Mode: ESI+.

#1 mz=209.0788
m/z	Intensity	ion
55.0184	0.12	C3H3O+
59.0497	0.78	C3H7O+
71.0496	0.10	C4H7O+
84.9599	0.47
89.0599	1.00	C4H9O2+
93.0700	0.11	C7H9+
95.0493	0.13	C6H7O+
99.0441	0.18	C5H7O2+
103.0755	0.54	C5H11O2+
107.0856	0.13	C8H11+
109.0649	0.34	C7H9O+
123.0807	0.19
133.0861	0.19	C6H13O3+ (loss of C3HNaO)
143.9966	0.14
149.0600	0.13	C9H9O2+ (loss of H5NaO2)
149.0962	0.19
151.0755	0.35	C9H11O2+ (loss of H3NaO2)
151.1118	0.15
155.1069	0.10
177.0554	0.11
191.1066	0.10
209.0789	0.91	C9H14NaO4+ (precursor)
Which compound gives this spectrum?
Composition C9H14NaO4+; not identified further. Another ion of the same compound would help confirm this. RT = 70 s

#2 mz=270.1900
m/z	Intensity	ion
59.0497	0.15	C3H7O+
71.0496	0.03
89.0599	1.00	C4H9O2+
93.0703	0.03
95.0494	0.04
95.0856	0.04	C7H11+
99.0439	0.08	C5H7O2+
103.0754	0.10	C5H11O2+
107.0705	0.05	C4H11O3+
107.0856	0.04
109.0652	0.03
123.0807	0.06
125.0598	0.05	C7H9O2+
133.0861	0.36	C6H13O3+
147.1014	0.06	C7H15O3+
151.0967	0.15	C6H15O4+
153.0910	0.04	C9H13O2+
177.1125	0.10	C8H17O4+ (loss of C3H11NO2)
195.1228	0.27	C8H19O5+ (loss of C3H9NO)
251.1268	0.05
253.1073	0.03
253.1647	0.36	C11H25O6+ (loss of NH3)
Best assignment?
Ion C11H28NO6+, likely [M+NH4]+ of C11H24O6; structure open. Likely class: Organooxygen compounds. RT = 95 s.
Structure candidates for C11H24O6 [M+NH4]+, most likely first: CC(CO)OCCOCCOCCOCCO (in silico), p=0.10 | CC(O)COCCOCCOCCOCCO, p=0.10 | 2,5,8,11,14-Pentaoxahexadecan-16-ol, COCCOCCOCCOCCOCCO, p=0.07 | not listed, p=0.73

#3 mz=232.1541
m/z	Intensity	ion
71.0496	0.08
81.0701	0.03	C6H9+
93.0700	0.03	C7H9+
95.0491	0.05	C6H7O+
95.0857	0.03	C7H11+
107.0491	0.10	C7H7O+
107.0855	0.03	C8H11+
109.0650	0.05	C7H9O+
111.0442	0.04	C6H7O2+
111.0806	0.03
119.0857	0.03	C9H11+
133.1012	0.05
137.0595	0.03	C8H9O2+ (loss of C3H13NO2)
137.0962	0.05	C9H13O+ (loss of C2H9NO3)
151.0754	0.03
151.1118	0.05
153.0914	0.04
161.0964	0.16	C11H13O+ (loss of H9NO3)
171.0655	0.03
179.1068	1.00	C11H15O2+ (loss of 2 H2O + NH3)
180.1101	0.05
197.1174	0.33	C11H17O3+ (loss of H2O + NH3)
What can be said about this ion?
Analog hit: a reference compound | CC(C)(O)C1CC=C(CCO)C(O)C1 | [M+NH4]+ | delta +13.9793 | +O -H2. Likely C11H18O4, observed as [M+NH4]+. The scaffold is a hypothesis. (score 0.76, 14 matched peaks). RT = 97 s

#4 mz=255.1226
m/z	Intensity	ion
81.0701	0.15	C6H9+
85.0650	0.15	C5H9O+
93.0700	0.13	C7H9+
95.0492	0.20	C6H7O+
95.0856	0.13	C7H11+
97.0649	0.15	C6H9O+
99.0442	0.35	C5H7O2+
101.0598	0.16	C5H9O2+
102.0915	0.16
109.0649	0.15	C7H9O+
111.0806	1.00	C7H11O+
123.0804	0.16
125.0962	0.39
127.0756	0.17	C7H11O2+
137.0961	0.12	C9H13O+
141.0912	0.14	C8H13O2+
153.0912	0.18	C9H13O2+
179.1068	0.17	C11H15O2+ (loss of C2H4O3)
181.1226	0.13	C11H17O2+ (loss of C2H2O3)
199.0964	0.16	C10H15O4+ (loss of C3H4O)
221.1179	0.17
221.1537	0.18
What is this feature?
Composition C13H19O5+; not identified further. Another ion of the same compound would help confirm this. RT = 129 s

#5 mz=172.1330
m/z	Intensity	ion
56.0500	0.34	C3H6N+
56.9653	0.10
67.0546	0.20	C5H7+
69.0703	0.27	C5H9+
72.0447	0.10	C3H6NO+
81.0701	0.12	C6H9+ (loss of C3H9NO2)
83.0858	0.10	C6H11+ (loss of C3H7NO2)
85.0286	0.10	C4H5O2+ (loss of C5H13N)
89.0711	0.12
93.0700	0.11	C7H9+ (loss of C2H9NO2)
95.0857	0.14	C7H11+ (loss of C2H7NO2)
109.1013	0.46	C8H13+ (loss of CH5NO2)
113.0598	0.12	C6H9O2+ (loss of C3H9N)
117.0386	0.14
119.0857	0.12	C9H11+ (loss of 2 H2O + NH3)
122.0194	0.20
137.0963	0.13	C9H13O+ (loss of H2O + NH3)
148.9772	0.14
150.0145	0.33
151.0699	0.10
154.1228	1.00	C9H16NO+ (loss of H2O)
172.1335	0.30	C9H18NO2+ (precursor)
Identity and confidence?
Ion C9H18NO2+, likely [M+H]+ of C9H17NO2; structure open. RT = 133 s

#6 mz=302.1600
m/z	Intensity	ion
95.0493	0.07	C6H7O+
97.0649	0.10	C6H9O+
99.0441	0.16	C5H7O2+
101.0599	0.07	C5H9O2+
107.0856	0.06	C8H11+
109.0650	0.08	C7H9O+
123.0806	0.06
125.0598	0.25	C7H9O2+
137.0599	0.10	C8H9O2+
139.0755	0.07	C8H11O2+
179.1070	0.06	C11H15O2+
203.1069	0.09	C13H15O2+ (loss of CH9NO4)
207.1012	0.06	C12H15O3+ (loss of C2H9NO3)
221.1175	0.13	C13H17O3+ (loss of CH7NO3)
231.1022	0.11	C14H15O3+ (loss of H9NO3)
231.1373	0.05
239.1282	0.06	C13H19O4+ (loss of CH5NO2)
247.0266	0.10
249.1124	0.38	C14H17O4+ (loss of 2 H2O + NH3)
249.1486	0.08
267.1228	1.00	C14H19O5+ (loss of H2O + NH3)
285.1331	0.13	C14H21O6+ (loss of NH3)
Best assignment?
Ion C14H24NO6+, likely [M+NH4]+ of C14H20O6; structure open. RT = 134 s

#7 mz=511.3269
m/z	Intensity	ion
151.0394	0.02
167.0707	0.03
267.1566	1.00	C13H24NaO4+
268.1599	0.06
479.2467	0.13
What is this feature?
Composition C26H48NaO8+; not identified further. RT = 135 s

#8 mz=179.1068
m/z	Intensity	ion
55.0184	0.08	C3H3O+
56.9654	0.20
58.0657	0.13
71.0495	0.13	C4H7O+
81.0701	0.17	C6H9+ (loss of C5H6O2)
91.0543	0.21	C7H7+ (loss of C4H8O2)
93.0700	0.19	C7H9+ (loss of C4H6O2)
95.0493	0.09	C6H7O+ (loss of C5H8O)
97.0286	1.00	C5H5O2+ (loss of C6H10)
105.0700	0.29	C8H9+ (loss of C3H6O2)
107.0493	0.11	C7H7O+ (loss of C4H8O)
107.0856	0.17	C8H11+ (loss of C3H4O2)
109.0649	0.08	C7H9O+ (loss of C4H6O)
119.0493	0.36	C8H7O+ (loss of C3H8O)
119.0856	0.22	C9H11+ (loss of C2H4O2)
121.0649	0.12	C8H9O+ (loss of C3H6O)
133.1013	0.61	C10H13+ (loss of CH2O2)
137.0962	0.10	C9H13O+ (loss of C2H2O)
143.0858	0.09	C11H11+ (loss of 2 H2O)
151.1121	0.11	C10H15O+ (loss of CO)
161.0963	0.35	C11H13O+ (loss of H2O)
179.1069	0.31	C11H15O2+ (precursor)
Annotation?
Composition C11H15O2+; not identified further. RT = 146 s

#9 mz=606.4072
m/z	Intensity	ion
59.0497	0.36	C3H7O+
87.0442	0.11	C4H7O2+
89.0599	1.00	C4H9O2+
101.0599	0.06	C5H9O2+
103.0755	0.25	C5H11O2+
107.0704	0.03
117.0912	0.03
131.0705	0.03
133.0861	0.56	C6H13O3+
147.1018	0.18	C7H15O3+
161.1176	0.06	C8H17O3+
177.1124	0.12	C8H17O4+
181.0500	0.03
191.1281	0.05	C9H19O4+
205.1435	0.03
447.3467	0.04
Best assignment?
Ion C27H60NO13+, likely [M+NH4]+ of C27H56O13; structure open. Likely class: Organooxygen compounds. RT = 174 s

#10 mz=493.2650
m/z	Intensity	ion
81.0701	0.19	C6H9+
83.0857	0.17	C6H11+
93.0701	0.21	C7H9+
97.1014	0.48	C7H13+
99.0442	0.19	C5H7O2+
107.0857	0.33	C8H11+
121.1013	0.49
125.0962	0.87
131.0858	0.18	C10H11+
135.0807	0.18	C9H11O+
139.1120	0.19	C9H15O+
149.0964	0.41	C10H13O+
167.1069	0.35	C10H15O2+
185.1175	0.21	C10H17O3+
189.1122	0.68	C9H17O4+
227.1281	1.00	C12H19O4+
245.1385	0.62	C12H21O5+
251.1277	0.15	C14H19O4+
269.1388	0.19	C14H21O5+
305.1589	0.20	C14H25O7+
457.2438	0.19	C23H37O9+ (loss of 2 H2O)
475.2545	0.37	C23H39O10+ (loss of H2O)
What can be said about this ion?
Ion C23H41O11+, likely [M+H]+ of C23H40O11; structure open. RT = 213 s

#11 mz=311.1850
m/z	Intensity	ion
71.0495	0.40	C4H7O+
81.0702	0.45	C6H9+
93.0701	0.43	C7H9+
95.0857	0.56	C7H11+
99.0442	0.47	C5H7O2+
99.0806	0.38	C6H11O+
107.0857	0.62	C8H11+
109.1014	0.41	C8H13+
119.0856	0.39	C9H11+
121.1013	0.42
123.0806	0.41
125.0599	0.65	C7H9O2+
125.0963	0.59
133.1013	0.35	C10H13+
153.0913	0.36	C9H13O2+
163.1121	0.36	C11H15O+
183.1020	0.34	C10H15O3+
275.1644	0.35	C17H23O3+ (loss of 2 H2O)
275.2004	0.48
293.1745	1.00	C17H25O4+ (loss of H2O)
293.2108	0.54
311.1834	0.41	C17H27O5+ (precursor)
What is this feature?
Composition C17H27O5+; not identified further. Another ion of the same compound would help confirm this. RT = 232 s

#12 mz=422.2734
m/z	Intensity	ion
55.0548	0.08	C4H7+
67.0546	0.09	C5H7+
81.0701	0.07	C6H9+
83.0857	0.13	C6H11+
93.0701	0.05	C7H9+
95.0857	0.06	C7H11+
97.1013	0.47	C7H13+
107.0856	0.15	C8H11+
109.1012	0.05	C8H13+
125.0962	0.81
135.0805	0.07	C9H11O+
143.1067	0.13	C8H15O2+
153.0910	0.12	C9H13O2+
171.1017	0.18	C9H15O3+
189.1122	1.00	C9H17O4+
217.1437	0.06	C11H21O4+
227.1280	0.20	C12H19O4+
245.1383	0.08	C12H21O5+
313.2003	0.06	C17H29O5+
369.2277	0.32	C20H33O6+ (loss of 2 H2O + NH3)
387.2380	0.64	C20H35O7+ (loss of H2O + NH3)
388.2411	0.07
Which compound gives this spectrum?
Ion C20H40NO8+, likely [M+NH4]+ of C20H36O8; structure open. RT = 245 s

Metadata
Organism: Homo sapiens
Acquired on: Q Exactive
Clinical group: healthy
Method: C18 positive ESI, Q Exactive
Material: vagina
Extract: ethanol-water (9:1)
Title: Amerindians UrbanizationGradient
